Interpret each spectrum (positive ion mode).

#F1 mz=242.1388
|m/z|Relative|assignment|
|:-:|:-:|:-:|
|81.0336|7|C5H5O+|
|87.0441|16|C4H7O2+|
|126.0913|10|C7H12NO+|
|138.0913|100|C8H12NO+|
|154.0863|46|C8H12NO2+ (C4H8O2 lost)|
|156.1020|27|C8H14NO2+ (C4H6O2 lost)|
|178.1223|7|C11H16NO+ (CH2O2 + H2O lost)|
|196.1327|9|C11H18NO2+ (CH2O2 lost)|
|224.1262|14||
|242.1390|56|C12H20NO4+ (precursor)|
ID: Ion C12H20NO4+, likely [M+H]+ of C12H19NO4; structure open. Confidence 0.90. RT 107 s.

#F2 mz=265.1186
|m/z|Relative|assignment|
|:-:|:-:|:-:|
|85.0285|4|C4H5O2+|
|123.0790|3||
|201.1022|3|C12H13N2O+ (CH2O2 + H2O lost)|
|203.1180|4|C12H15N2O+ (CH2O3 lost)|
|219.1130|7|C12H15N2O2+ (CH2O2 lost)|
|221.1285|4|C12H17N2O2+ (CO2 lost)|
|229.0975|7|C13H13N2O2+ (2 H2O lost)|
|247.0720|3||
|247.1079|23|C13H15N2O3+ (H2O lost)|
|265.1195|100|C13H17N2O4+ (precursor)|
ID: The ion is C13H17N2O4+. Confidence 0.99. RT 124 s.

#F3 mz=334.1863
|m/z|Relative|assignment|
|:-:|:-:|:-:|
|99.0440|7|C5H7O2+|
|100.1120|2|C6H14N+|
|144.1019|7|C7H14NO2+|
|173.0806|3|C8H13O4+|
|236.1494|30|C10H22NO5+ (C5H6O2 lost)|
|290.1516|4||
|316.0908|2||
|316.1233|3||
|316.1762|19|C15H26NO6+ (H2O lost)|
|334.1854|100|C15H28NO7+ (precursor)|
ID: Tentative composition C15H28NO7+. Another ion of the same compound would help confirm this. Confidence 0.78. RT 82 s.

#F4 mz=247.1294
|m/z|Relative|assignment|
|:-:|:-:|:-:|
|84.0445|13|C4H6NO+|
|84.0809|33|C5H10N+|
|86.0966|32|C5H12N+|
|87.0999|13||
|118.0862|12|C5H12NO2+|
|128.0707|14|C6H10NO2+|
|130.0501|22|C5H8NO3+|
|148.0604|100|C5H10NO4+ (C5H9NO lost)|
|229.1189|16|C10H17N2O4+ (H2O lost)|
|247.1293|77|C10H19N2O5+ (precursor)|
ID: Ion C10H19N2O5+, likely [M+H]+ of C10H18N2O5; structure open. Likely class: Carboxylic acids and derivatives. Confidence 0.99. RT 53 s.

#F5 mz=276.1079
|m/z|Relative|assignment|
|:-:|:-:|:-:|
|84.0445|6|C4H6NO+|
|96.0444|6|C5H6NO+|
|98.0598|7|C5H8NO+|
|126.0549|19|C6H8NO2+|
|138.0549|100|C7H8NO2+|
|144.0655|21|C6H10NO3+|
|168.0653|17|C8H10NO3+|
|186.0764|11|C8H12NO4+ (C3H6O3 lost)|
|216.1231|12||
|258.1122|7||
ID: The ion is C11H18NO7+. Confidence 1.00. RT 95 s.

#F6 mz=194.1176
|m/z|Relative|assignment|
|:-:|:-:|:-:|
|80.0506|3||
|91.0542|14|C7H7+|
|102.0551|4|C4H8NO2+ (C7H8 lost)|
|131.0491|3|C9H7O+ (C2H9NO lost)|
|135.0440|12|C8H7O2+ (C3H9N lost)|
|148.1120|46|C10H14N+ (CH2O2 lost)|
|176.0340|3||
|176.0700|6||
|176.1066|7|C11H14NO+ (H2O lost)|
|194.1175|100|C11H16NO2+ (precursor)|
ID: Ion C11H16NO2+, likely [M+H]+ of C11H15NO2; structure open. Confidence 0.96. RT 129 s.

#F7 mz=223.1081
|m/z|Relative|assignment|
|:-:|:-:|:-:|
|149.0235|3|C8H5O3+ (C3H10N2 lost)|
|162.0787|4|C9H10N2O+•|
|163.0870|5|C9H11N2O+ (C2H4O2 lost)|
|163.1116|5||
|177.1029|11|C10H13N2O+ (CH2O2 lost)|
|179.0812|4|C9H11N2O2+ (C2H4O lost)|
|191.0814|6|C10H11N2O2+ (CH4O lost)|
|205.0603|4||
|205.0976|22|C11H13N2O2+ (H2O lost)|
|223.1079|100|C11H15N2O3+ (precursor)|
ID: The ion is C11H15N2O3+. Confidence 0.97. RT 84 s.

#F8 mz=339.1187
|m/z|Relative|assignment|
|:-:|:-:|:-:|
|229.0973|5|C13H13N2O2+|
|257.0929|12|C14H13N2O3+ (CH6O4 lost)|
|259.1078|8|C14H15N2O3+ (CH4O4 lost)|
|275.1031|17|C14H15N2O4+ (CH2O2 + H2O lost)|
|277.1191|8|C14H17N2O4+ (CH2O3 lost)|
|293.1134|8|C14H17N2O5+ (CH2O2 lost)|
|303.0984|14|C15H15N2O5+ (2 H2O lost)|
|321.1084|61|C15H17N2O6+ (H2O lost)|
|321.1456|7||
|339.1186|100|C15H19N2O7+ (precursor)|
ID: Ion C15H19N2O7+, likely [M+H]+ of C15H18N2O7; structure open. Confidence 0.71. RT 94 s.

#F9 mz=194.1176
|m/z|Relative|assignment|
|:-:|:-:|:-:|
|91.0542|49|C7H7+|
|102.0550|6|C4H8NO2+ (C7H8 lost)|
|135.0439|19|C8H7O2+ (C3H9N lost)|
|141.9703|4||
|148.0753|3|C9H10NO+ (C2H6O lost)|
|148.1120|3|C10H14N+ (CH2O2 lost)|
|170.9730|7||
|176.0695|4||
|176.1065|5|C11H14NO+ (H2O lost)|
|194.1174|100|C11H16NO2+ (precursor)|
ID: The ion is C11H16NO2+. Confidence 0.99. RT 110 s.

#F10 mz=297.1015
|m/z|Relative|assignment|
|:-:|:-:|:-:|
|81.0449|5|C4H5N2+|
|122.0713|100|C6H8N3+|
|165.1024|18|C9H13N2O+|
|188.1181|4|C11H14N3+|
|269.1071|15|C11H17N4O2S+ (CO lost)|
|279.0964|6||
|279.1330|6||
|297.1027|74|C12H17N4O3S+ (precursor)|
ID: The ion is C12H17N4O3S+. Confidence 0.98. RT 80 s.

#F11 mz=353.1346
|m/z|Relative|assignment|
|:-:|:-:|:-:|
|241.0710|8|C11H13O6+|
|259.1081|12|C14H15N2O3+ (C2H6O4 lost)|
|275.1010|6||
|293.1144|5||
|303.0976|19|C15H15N2O5+ (CH6O2 lost)|
|317.1128|8|C16H17N2O5+ (2 H2O lost)|
|321.1082|44|C15H17N2O6+ (CH4O lost)|
|335.1239|36|C16H19N2O6+ (H2O lost)|
|335.1632|8||
|353.1350|100|C16H21N2O7+ (precursor)|
ID: The ion is C16H21N2O7+. Confidence 0.97. RT 122 s.

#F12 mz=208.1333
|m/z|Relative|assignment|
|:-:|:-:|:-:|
|103.0542|11|C8H7+|
|107.0491|9|C7H7O+|
|108.0808|3|C7H10N+|
|131.0491|26|C9H7O+ (C3H11NO lost)|
|149.0597|11|C9H9O2+ (C3H9N lost)|
|162.0547|3||
|162.0910|6|C10H12NO+ (C2H6O lost)|
|166.0710|4||
|190.0849|8||
|208.1330|100|C12H18NO2+ (precursor)|
ID: The ion is C12H18NO2+. Confidence 1.00. RT 116 s.

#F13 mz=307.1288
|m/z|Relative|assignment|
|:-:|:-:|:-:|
|175.0871|2|C10H11N2O+|
|229.0971|4|C13H13N2O2+ (C2H6O3 lost)|
|245.1279|2|C14H17N2O2+ (CH2O3 lost)|
|261.1240|5|C14H17N2O3+ (CH2O2 lost)|
|263.1382|5|C14H19N2O3+ (CO2 lost)|
|271.1082|2|C15H15N2O3+ (2 H2O lost)|
|289.0828|2||
|289.1181|18|C15H17N2O4+ (H2O lost)|
|289.1552|2||
|307.1306|100|C15H19N2O5+ (precursor)|
ID: The ion is C15H19N2O5+. Confidence 1.00. RT 125 s.

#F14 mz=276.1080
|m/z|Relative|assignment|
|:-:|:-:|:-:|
|84.0445|7|C4H6NO+|
|96.0445|6|C5H6NO+|
|98.0602|6|C5H8NO+|
|102.0550|10|C4H8NO2+|
|126.0551|20|C6H8NO2+|
|138.0550|100|C7H8NO2+|
|144.0656|22|C6H10NO3+|
|168.0656|19|C8H10NO3+|
|186.0762|12|C8H12NO4+ (C3H6O3 lost)|
|216.1232|33||
ID: The ion is C11H18NO7+. Likely class: Organooxygen compounds. Confidence 1.00. RT 83 s.

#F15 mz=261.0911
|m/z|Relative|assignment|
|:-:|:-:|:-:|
|86.0966|5|C5H12N+|
|101.0420|16|C5H9S+|
|172.0427|100|C7H10NO2S+ (C3H7NO2 lost)|
|215.0850|6|C9H15N2O2S+ (CH2O2 lost)|
|243.0783|5||
|244.0635|9|C10H14NO4S+ (NH3 lost)|
|261.0891|42|C10H17N2O4S+ (precursor)|
ID: Ion C10H17N2O4S+, likely [M+H]+ of C10H16N2O4S; structure open. Likely class: Carboxylic acids and derivatives. Confidence 0.93. RT 78 s.

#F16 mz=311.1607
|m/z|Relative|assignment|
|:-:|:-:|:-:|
|86.0966|69|C5H12N+|
|137.0457|4||
|152.0710|5|C8H10NO2+|
|198.0762|10|C9H12NO4+|
|247.1066|5||
|265.1185|4|C13H17N2O4+ (C2H6O lost)|
|275.1031|5||
|293.1134|17||
|293.1502|6|C15H21N2O4+ (H2O lost)|
|311.1615|100|C15H23N2O5+ (precursor)|
ID: Ion C15H23N2O5+, likely [M+H]+ of C15H22N2O5; structure open. Likely class: Carboxylic acids and derivatives. Confidence 0.93. RT 86 s.
Possible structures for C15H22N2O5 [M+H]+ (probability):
- CC(C)CC(N)C(=O)NC(Cc1ccc(O)c(O)c1)C(=O)O 12%
- CCC(C)C(N)C(=O)NC(Cc1ccc(O)c(O)c1)C(=O)O (in silico) 5%
- none of these 83%

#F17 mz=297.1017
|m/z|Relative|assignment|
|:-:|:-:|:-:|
|81.0449|4|C4H5N2+|
|122.0713|100|C6H8N3+|
|165.1023|17|C9H13N2O+|
|188.1180|7|C11H14N3+|
|205.1444|6|C11H17N4+ (CO3S lost)|
|233.1410|4||
|269.1069|24|C11H17N4O2S+ (CO lost)|
|279.0964|5||
|279.1346|5||
|297.1026|82|C12H17N4O3S+ (precursor)|
ID: The ion is C12H17N4O3S+. Likely class: Diazines. Confidence 0.98. RT 68 s.

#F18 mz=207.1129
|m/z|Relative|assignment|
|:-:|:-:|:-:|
|81.0337|12|C5H5O+|
|146.0599|8|C9H8NO+ (C2H7NO lost)|
|161.1070|4|C10H13N2+ (CH2O2 lost)|
|162.0914|5|C10H12NO+ (CH3NO lost)|
|179.0452|4||
|179.1182|8|C10H15N2O+ (CO lost)|
|180.1016|4|C10H14NO2+ (HCN lost)|
|189.0647|4||
|189.1033|9||
|207.1124|100|C11H15N2O2+ (precursor)|
ID: The ion is C11H15N2O2+. Confidence 0.98. RT 72 s.

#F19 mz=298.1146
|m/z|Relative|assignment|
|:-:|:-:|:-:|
|111.0553|10|C5H7N2O+|
|139.0502|41|C6H7N2O2+|
|171.0764|10|C7H11N2O3+|
|181.0719|13|C7H9N4O2+|
|193.0719|40|C8H9N4O2+|
|209.0668|62|C8H9N4O3+ (C3H7NO2 lost)|
|221.0670|100|C9H9N4O3+ (C2H7NO2 lost)|
|238.0933|42|C9H12N5O3+ (C2H4O2 lost)|
|270.1197|14|C10H16N5O4+ (CO lost)|
|298.1105|21||
ID: The ion is C11H16N5O5+. Confidence 1.00. RT 135 s.

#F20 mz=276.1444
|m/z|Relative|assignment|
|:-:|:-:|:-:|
|84.0445|8|C4H6NO+|
|96.0443|7|C5H6NO+|
|98.0601|7|C5H8NO+|
|102.0551|10|C4H8NO2+|
|126.0550|17|C6H8NO2+|
|138.0550|100|C7H8NO2+|
|144.0656|19|C6H10NO3+|
|168.0656|16||
|186.0763|12|C8H12NO4+ (C4H10O2 lost)|
|216.1230|34|C10H18NO4+ (C2H4O2 lost)|
ID: The ion is C12H22NO6+. Confidence 0.99. RT 84 s.

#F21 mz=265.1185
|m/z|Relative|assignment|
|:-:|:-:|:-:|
|85.0284|4|C4H5O2+|
|123.0792|8||
|127.0390|2|C6H7O3+|
|219.1129|6|C12H15N2O2+ (CH2O2 lost)|
|221.1283|3|C12H17N2O2+ (CO2 lost)|
|229.0977|5|C13H13N2O2+ (2 H2O lost)|
|247.0715|4||
|247.1078|21|C13H15N2O3+ (H2O lost)|
|247.1467|3||
|265.1196|100|C13H17N2O4+ (precursor)|
ID: The ion is C13H17N2O4+. Confidence 0.91. RT 117 s.

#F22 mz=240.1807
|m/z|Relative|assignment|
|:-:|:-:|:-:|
|87.0441|50|C4H7O2+|
|89.0597|53|C4H9O2+|
|107.0704|5|C4H11O3+|
|133.0858|32||
|151.0965|6|C6H15O4+ (C4H11NO lost)|
|155.0702|7||
|177.1125|8|C8H17O4+ (C2H9NO lost)|
|194.0809|7||
|195.1228|100|C8H19O5+ (C2H7N lost)|
|222.0747|7||
ID: Ion C10H26NO5+, likely [M+NH4]+ of C10H22O5; structure open. Confidence 0.91. RT 97 s.
Possible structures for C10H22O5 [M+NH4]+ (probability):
- 3,6,9,12-Tetraoxatetradecan-1-ol, CCOCCOCCOCCOCCO 43%
- none of these 57%

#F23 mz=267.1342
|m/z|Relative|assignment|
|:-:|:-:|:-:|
|138.1026|4||
|150.0551|10|C8H8NO2+|
|221.0921|2|C11H13N2O3+ (C2H6O lost)|
|221.1292|4|C12H17N2O2+ (CH2O2 lost)|
|231.0770|2||
|249.0031|6||
|249.0878|7||
|249.1249|6||
|250.1187|2||
|267.1351|100|C13H19N2O4+ (precursor)|
ID: The ion is C13H19N2O4+. Confidence 0.94. RT 64 s.

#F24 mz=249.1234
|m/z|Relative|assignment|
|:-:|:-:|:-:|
|189.1030|3|C11H13N2O+ (C2H4O2 lost)|
|203.0824|3|C11H11N2O2+ (C2H6O lost)|
|203.1188|3|C12H15N2O+ (CH2O2 lost)|
|205.0954|1||
|205.1327|3|C12H17N2O+ (CO2 lost)|
|221.0928|1|C11H13N2O3+ (C2H4 lost)|
|231.0767|6||
|231.1127|8|C13H15N2O2+ (H2O lost)|
|232.0958|2||
|249.1241|100|C13H17N2O3+ (precursor)|
ID: The ion is C13H17N2O3+. Confidence 1.00. RT 132 s.

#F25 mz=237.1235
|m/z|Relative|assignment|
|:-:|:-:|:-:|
|120.0808|61|C8H10N+|
|146.0599|8|C9H8NO+ (C3H9NO2 lost)|
|164.0707|8|C9H10NO2+ (C3H7NO lost)|
|177.1024|8|C10H13N2O+ (C2H4O2 lost)|
|178.0859|3|C10H12NO2+ (C2H5NO lost)|
|191.0828|4||
|191.1185|4|C11H15N2O+ (CH2O2 lost)|
|219.0782|7||
|219.1133|13|C12H15N2O2+ (H2O lost)|
|237.1242|100|C12H17N2O3+ (precursor)|
ID: The ion is C12H17N2O3+. Confidence 1.00. RT 119 s.

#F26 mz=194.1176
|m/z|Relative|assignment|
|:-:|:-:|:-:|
|91.0543|46|C7H7+|
|102.0550|5|C4H8NO2+ (C7H8 lost)|
|135.0440|19|C8H7O2+ (C3H9N lost)|
|148.1119|4|C10H14N+ (CH2O2 lost)|
|170.9733|4||
|176.0342|7||
|176.0699|5||
|176.1064|6|C11H14NO+ (H2O lost)|
|194.1174|100|C11H16NO2+ (precursor)|
ID: The ion is C11H16NO2+. Confidence 0.99. RT 117 s.

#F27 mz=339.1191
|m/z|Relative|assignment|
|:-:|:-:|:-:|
|231.1131|6|C13H15N2O2+|
|257.0934|11||
|259.1078|9|C14H15N2O3+ (CH4O4 lost)|
|275.1031|17|C14H15N2O4+ (CH2O2 + H2O lost)|
|277.1185|9|C14H17N2O4+ (CH2O3 lost)|
|293.1146|8||
|303.0976|12|C15H15N2O5+ (2 H2O lost)|
|321.1085|56|C15H17N2O6+ (H2O lost)|
|321.1459|7||
|339.1191|100|C15H19N2O7+ (precursor)|
ID: Ion C15H19N2O7+, likely [M+H]+ of C15H18N2O7; structure open. Confidence 0.71. RT 87 s.

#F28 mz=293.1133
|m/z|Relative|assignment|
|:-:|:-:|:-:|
|75.0443|6|C3H7O2+|
|95.0492|5|C6H7O+|
|125.0597|7|C7H9O2+|
|139.0756|6|C8H11O2+|
|163.0751|6|C10H11O2+|
|247.1083|7|C13H15N2O3+ (CH2O2 lost)|
|257.0924|8|C14H13N2O3+ (2 H2O lost)|
|275.1028|30|C14H15N2O4+ (H2O lost)|
|275.1390|7||
|293.1140|100|C14H17N2O5+ (precursor)|
ID: The ion is C14H17N2O5+. Confidence 0.99. RT 120 s.

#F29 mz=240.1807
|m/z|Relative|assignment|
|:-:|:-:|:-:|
|87.0442|43|C4H7O2+|
|89.0598|47|C4H9O2+|
|103.0389|7|C4H7O3+|
|133.0859|29||
|151.0965|6|C6H15O4+ (C4H11NO lost)|
|155.0705|8||
|177.1125|6|C8H17O4+ (C2H9NO lost)|
|194.0807|7||
|195.1228|100|C8H19O5+ (C2H7N lost)|
|222.0751|7||
ID: Ion C10H26NO5+, likely [M+NH4]+ of C10H22O5; structure open. Confidence 0.91. RT 109 s.
Possible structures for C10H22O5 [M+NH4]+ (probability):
- 3,6,9,12-Tetraoxatetradecan-1-ol, CCOCCOCCOCCOCCO 43%
- none of these 57%

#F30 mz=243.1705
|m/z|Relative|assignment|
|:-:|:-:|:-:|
|84.0810|3|C5H10N+|
|100.0757|2|C5H10NO+|
|127.0500|3|C5H7N2O2+|
|140.1067|2|C8H14NO+|
|154.0860|2|C8H12NO2+ (C4H11NO lost)|
|171.1128|15|C8H15N2O2+ (C4H8O lost)|
|180.0645|4||
|197.1283|4|C10H17N2O2+ (C2H6O lost)|
|225.1243|2||
|243.1702|100|C12H23N2O3+ (precursor)|
ID: Tentative composition C12H23N2O3+. Confidence 0.65. RT 88 s.

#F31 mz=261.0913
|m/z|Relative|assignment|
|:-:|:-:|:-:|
|101.0421|14|C5H9S+|
|140.0705|5|C7H10NO2+|
|172.0427|100|C7H10NO2S+ (C3H7NO2 lost)|
|215.0850|6|C9H15N2O2S+ (CH2O2 lost)|
|243.0779|4||
|244.0634|7|C10H14NO4S+ (NH3 lost)|
|261.0891|41|C10H17N2O4S+ (precursor)|
ID: Ion C10H17N2O4S+, likely [M+H]+ of C10H16N2O4S; structure open. Likely class: Carboxylic acids and derivatives. Confidence 0.93. RT 84 s.

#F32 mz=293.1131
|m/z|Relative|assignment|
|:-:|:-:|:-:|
|75.0444|8|C3H7O2+|
|85.0285|4|C4H5O2+|
|111.0441|4|C6H7O2+|
|134.0272|5||
|163.0534|5|C13H7+|
|163.0756|5|C10H11O2+|
|247.1079|7|C13H15N2O3+ (CH2O2 lost)|
|275.1032|20|C14H15N2O4+ (H2O lost)|
|275.1406|8||
|293.1143|100|C14H17N2O5+ (precursor)|
ID: The ion is C14H17N2O5+. Confidence 0.99. RT 115 s.

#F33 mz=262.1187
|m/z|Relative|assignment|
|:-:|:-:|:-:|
|85.0649|18|C5H9O+|
|136.0616|59||
|173.0709|98|C10H9N2O+ (C3H7NO2 lost)|
|189.0651|26|C10H9N2O2+ (C3H7NO lost)|
|216.1154|78||
|217.0607|32|C11H9N2O3+ (C2H7N lost)|
|218.1294|84|C12H16N3O+ (CO2 lost)|
|244.1075|100|C13H14N3O2+ (H2O lost)|
|244.1334|20||
|245.0936|17||
ID: Ion C13H16N3O3+, likely [M+H]+ of C13H15N3O3; structure open. Confidence 0.77. RT 117 s.

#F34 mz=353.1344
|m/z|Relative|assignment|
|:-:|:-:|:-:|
|138.0549|9|C7H8NO2+|
|259.1077|12|C14H15N2O3+ (C2H6O4 lost)|
|275.1028|8|C14H15N2O4+ (C2H6O3 lost)|
|303.0976|20|C15H15N2O5+ (CH6O2 lost)|
|307.1283|9|C15H19N2O5+ (CH2O2 lost)|
|309.1464|11||
|321.1081|59|C15H17N2O6+ (CH4O lost)|
|335.1240|42|C16H19N2O6+ (H2O lost)|
|335.1629|9||
|353.1345|100|C16H21N2O7+ (precursor)|
ID: The ion is C16H21N2O7+. Confidence 0.98. RT 128 s.

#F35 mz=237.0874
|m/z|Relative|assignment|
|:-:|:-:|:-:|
|146.0601|100|C9H8NO+ (C2H5NO3 lost)|
|219.0773|5|C11H11N2O3+ (H2O lost)|
|237.0877|19|C11H13N2O4+ (precursor)|
ID: The ion is C11H13N2O4+. Confidence 0.99. RT 58 s.
Possible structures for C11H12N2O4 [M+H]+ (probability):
- 3-(3-hydroxy-2-oxo-2,3-dihydro-1H-indol-3-yl)-alanine, NC(CC1(O)C(=O)Nc2ccccc21)C(=O)O 34%
- O=C(O)C(Cc1c[nH]c2ccc(O)cc12)NO 6%
- Formylkynurenine, NC(CC(=O)c1ccccc1NC=O)C(=O)O 4%
- none of these 56%

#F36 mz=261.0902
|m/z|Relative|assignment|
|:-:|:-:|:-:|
|101.0420|15|C5H9S+|
|140.0706|5|C7H10NO2+|
|172.0427|100|C7H10NO2S+ (C3H7NO2 lost)|
|215.0849|5|C9H15N2O2S+ (CH2O2 lost)|
|243.0776|5||
|244.0638|6|C10H14NO4S+ (NH3 lost)|
|261.0890|43|C10H17N2O4S+ (precursor)|
ID: The ion is C10H17N2O4S+. Likely class: Carboxylic acids and derivatives. Confidence 0.95. RT 86 s.

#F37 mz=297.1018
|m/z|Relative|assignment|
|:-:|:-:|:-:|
|122.0713|100|C6H8N3+|
|165.1023|14|C9H13N2O+|
|188.1183|6|C11H14N3+|
|205.1444|5|C11H17N4+ (CO3S lost)|
|269.1068|20|C11H17N4O2S+ (CO lost)|
|279.0957|6||
|279.1343|6||
|297.1025|77|C12H17N4O3S+ (precursor)|
ID: The ion is C12H17N4O3S+. Likely class: Diazines. Confidence 0.98. RT 74 s.

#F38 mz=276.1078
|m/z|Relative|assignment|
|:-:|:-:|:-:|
|84.0445|7|C4H6NO+|
|96.0443|5|C5H6NO+|
|98.0601|5|C5H8NO+|
|102.0550|10|C4H8NO2+|
|126.0550|19|C6H8NO2+|
|138.0550|100|C7H8NO2+|
|144.0655|21|C6H10NO3+|
|168.0656|18|C8H10NO3+|
|186.0761|12|C8H12NO4+ (C3H6O3 lost)|
|216.1232|35||
ID: The ion is C11H18NO7+. Likely class: Organooxygen compounds. Confidence 1.00. RT 77 s.

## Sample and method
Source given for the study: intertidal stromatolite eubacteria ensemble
Acquired on: Q Exactive
Sample: method: C18 reverse phase, positive ESI, Q Exactive; setting: stromatolite barrage pool; site: S7; material: pool water (dissolved organic matter)
Title: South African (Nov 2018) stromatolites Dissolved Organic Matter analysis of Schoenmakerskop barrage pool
